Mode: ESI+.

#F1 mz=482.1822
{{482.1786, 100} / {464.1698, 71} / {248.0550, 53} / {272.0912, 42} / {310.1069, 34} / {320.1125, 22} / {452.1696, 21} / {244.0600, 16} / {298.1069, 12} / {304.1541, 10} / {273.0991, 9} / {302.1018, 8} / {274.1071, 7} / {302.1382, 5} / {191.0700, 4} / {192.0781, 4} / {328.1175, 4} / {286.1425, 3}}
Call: The ion is best explained as C26H28NO8+. Eluted at 4.8 min.
Annotated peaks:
  191.0700 = C11H11O3+
  244.0600 = C13H10NO4+
  248.0550 = C12H10NO5+
  272.0912 = C15H14NO4+
  273.0991 = C15H15NO4+•
  274.1071 = C15H16NO4+
  298.1069 = C17H16NO4+
  302.1018 = C16H16NO5+
  302.1382 = C17H20NO4+
  304.1541 = C17H22NO4+
  310.1069 = C18H16NO4+
  320.1125 = C16H18NO6+
  328.1175 = C18H18NO5+
  452.1696 = C25H26NO7+ loss of CH2O
  464.1698 = C26H26NO7+ loss of H2O
  482.1786 = precursor

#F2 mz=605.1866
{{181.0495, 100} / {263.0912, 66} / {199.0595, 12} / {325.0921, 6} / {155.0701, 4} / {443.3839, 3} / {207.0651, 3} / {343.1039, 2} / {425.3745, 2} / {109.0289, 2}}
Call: Ion C29H33O14+, likely [M+H]+ of C29H32O14; structure open. Likely class: Tannins. Estimated probability 0.99. Eluted at 4.8 min.
Structure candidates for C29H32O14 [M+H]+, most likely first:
  COc1cc(C(=O)OCC2OC(OC(C)(C)C3Cc4cc5ccc(=O)oc5c(O)c4O3)C(O)C(O)C2O)cc(OC)c1O (in silico) (10%)
  not listed (90%)
Annotated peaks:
  155.0701 = C8H11O3+
  181.0495 = C9H9O4+
  199.0595 = C9H11O5+
  263.0912 = C14H15O5+
  325.0921 = C15H17O8+

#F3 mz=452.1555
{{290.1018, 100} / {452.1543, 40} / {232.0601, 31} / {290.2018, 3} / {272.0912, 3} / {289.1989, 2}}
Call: Composition C21H26NO10+; not identified further. Estimated probability 0.94. Eluted at 4.8 min.
Annotated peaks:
  232.0601 = C12H10NO4+
  290.1018 = C15H16NO5+
  452.1543 = precursor

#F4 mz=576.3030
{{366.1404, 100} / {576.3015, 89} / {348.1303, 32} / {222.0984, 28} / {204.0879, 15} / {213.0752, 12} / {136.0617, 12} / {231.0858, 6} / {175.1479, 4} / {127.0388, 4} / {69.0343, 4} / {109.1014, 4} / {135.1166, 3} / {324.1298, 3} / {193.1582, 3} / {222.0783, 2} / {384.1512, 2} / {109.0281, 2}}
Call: Unassigned. Eluted at 4.9 min.

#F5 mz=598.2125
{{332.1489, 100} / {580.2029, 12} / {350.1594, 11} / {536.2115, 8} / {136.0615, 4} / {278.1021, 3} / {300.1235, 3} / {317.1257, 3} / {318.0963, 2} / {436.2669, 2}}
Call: Level 4: C27H36NO14+. Eluted at 4.9 min.
Annotated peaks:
  332.1489 = C18H22NO5+
  350.1594 = C18H24NO6+
  536.2115 = C26H34NO11+ loss of CH2O3
  580.2029 = C27H34NO13+ loss of H2O

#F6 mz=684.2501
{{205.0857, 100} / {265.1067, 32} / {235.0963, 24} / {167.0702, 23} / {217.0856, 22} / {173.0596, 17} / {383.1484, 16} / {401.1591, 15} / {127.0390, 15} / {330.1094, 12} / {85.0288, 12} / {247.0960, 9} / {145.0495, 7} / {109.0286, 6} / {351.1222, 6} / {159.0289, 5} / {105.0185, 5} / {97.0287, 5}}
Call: Ion C31H42NO16+, likely [M+NH4]+ of C31H38O16; structure open. Likely class: Lignan glycosides. Estimated probability 0.99. Eluted at 4.9 min.
Structure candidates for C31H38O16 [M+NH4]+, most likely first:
  COc1cc(C2OCC3C(c4cc(OC)c(OC5OC(COC(=O)CC(=O)O)C(O)C(O)C5O)c(OC)c4)OCC23)cc(OC)c1O (in silico) (22%)
  not listed (78%)
Annotated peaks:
  85.0288 = C4H5O2+
  97.0287 = C5H5O2+
  105.0185 = C3H5O4+
  109.0286 = C6H5O2+
  127.0390 = C6H7O3+
  145.0495 = C6H9O4+
  159.0289 = C6H7O5+
  167.0702 = C9H11O3+
  173.0596 = C11H9O2+
  205.0857 = C12H13O3+
  217.0856 = C13H13O3+
  235.0963 = C13H15O4+
  247.0960 = C14H15O4+
  265.1067 = C14H17O5+
  330.1094 = C18H18O6+•
  351.1222 = C21H19O5+
  383.1484 = C22H23O6+
  401.1591 = C22H25O7+

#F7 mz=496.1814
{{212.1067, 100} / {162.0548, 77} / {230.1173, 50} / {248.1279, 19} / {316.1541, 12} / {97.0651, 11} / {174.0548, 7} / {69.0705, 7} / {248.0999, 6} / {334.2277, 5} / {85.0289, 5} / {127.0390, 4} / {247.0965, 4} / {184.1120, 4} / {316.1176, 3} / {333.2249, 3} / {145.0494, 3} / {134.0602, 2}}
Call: Ion C23H30NO11+, likely [M+H]+ of C23H29NO11; structure open. Estimated probability 0.95. Eluted at 4.9 min.
Annotated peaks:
  69.0705 = C5H9+
  85.0289 = C4H5O2+
  97.0651 = C6H9O+
  127.0390 = C6H7O3+
  162.0548 = C9H8NO2+
  174.0548 = C10H8NO2+
  212.1067 = C14H14NO+
  230.1173 = C14H16NO2+
  248.1279 = C14H18NO3+
  316.1541 = C18H22NO4+

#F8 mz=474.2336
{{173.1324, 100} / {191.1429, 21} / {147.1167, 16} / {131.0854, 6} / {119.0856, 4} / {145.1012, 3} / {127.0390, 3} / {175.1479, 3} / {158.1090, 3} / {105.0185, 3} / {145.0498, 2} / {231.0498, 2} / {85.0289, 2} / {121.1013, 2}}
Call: Ion C22H36NO10+, likely [M+NH4]+ of C22H32O10; structure open. Estimated probability 0.94. Eluted at 4.9 min.
Annotated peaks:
  131.0854 = C10H11+
  147.1167 = C11H15+
  173.1324 = C13H17+
  191.1429 = C13H19O+

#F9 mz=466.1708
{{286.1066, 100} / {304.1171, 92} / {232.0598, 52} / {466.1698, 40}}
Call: Ion C22H28NO10+, likely [M+H]+ of C22H27NO10; structure open. Likely class: Quinolines and derivatives. Estimated probability 0.96. Eluted at 4.9 min.
Structure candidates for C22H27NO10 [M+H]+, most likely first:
  C=C(C)C(Cc1c(O)nc2c3c(ccc2c1OC)OCO3)OC1OC(CO)C(O)C(O)C1O (in silico) (13%)
  not listed (87%)
Annotated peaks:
  232.0598 = C12H10NO4+
  286.1066 = C16H16NO4+
  304.1171 = C16H18NO5+
  466.1698 = precursor

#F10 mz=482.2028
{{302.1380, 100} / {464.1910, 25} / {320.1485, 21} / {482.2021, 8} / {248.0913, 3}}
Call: Composition C23H32NO10+; not identified further. Likely class: Quinolines and derivatives. Estimated probability 1.00. Eluted at 5.1 min.
Annotated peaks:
  302.1380 = C17H20NO4+
  320.1485 = C17H22NO5+
  464.1910 = C23H30NO9+ loss of H2O
  482.2021 = precursor

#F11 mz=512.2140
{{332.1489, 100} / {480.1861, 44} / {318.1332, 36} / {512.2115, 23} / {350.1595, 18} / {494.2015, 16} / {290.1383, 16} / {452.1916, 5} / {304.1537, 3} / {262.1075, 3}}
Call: Ion C24H34NO11+, likely [M+H]+ of C24H33NO11; structure open. Estimated probability 0.94. Eluted at 5.1 min.
Annotated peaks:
  290.1383 = C16H20NO4+
  318.1332 = C17H20NO5+
  332.1489 = C18H22NO5+
  350.1595 = C18H24NO6+
  452.1916 = C22H30NO9+ loss of C2H4O2
  480.1861 = C23H30NO10+ loss of CH4O
  494.2015 = C24H32NO10+ loss of H2O
  512.2115 = precursor

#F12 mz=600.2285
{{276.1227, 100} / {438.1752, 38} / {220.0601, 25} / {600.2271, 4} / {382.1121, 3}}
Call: Composition C27H38NO14+; not identified further. Likely class: Quinolines and derivatives. Estimated probability 1.00. Eluted at 5.1 min.
Annotated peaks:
  220.0601 = C11H10NO4+
  276.1227 = C15H18NO4+
  438.1752 = C21H28NO9+
  600.2271 = precursor

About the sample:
Source: Ptelea trifoliata
Acquired on: Orbitrap Fusion
Run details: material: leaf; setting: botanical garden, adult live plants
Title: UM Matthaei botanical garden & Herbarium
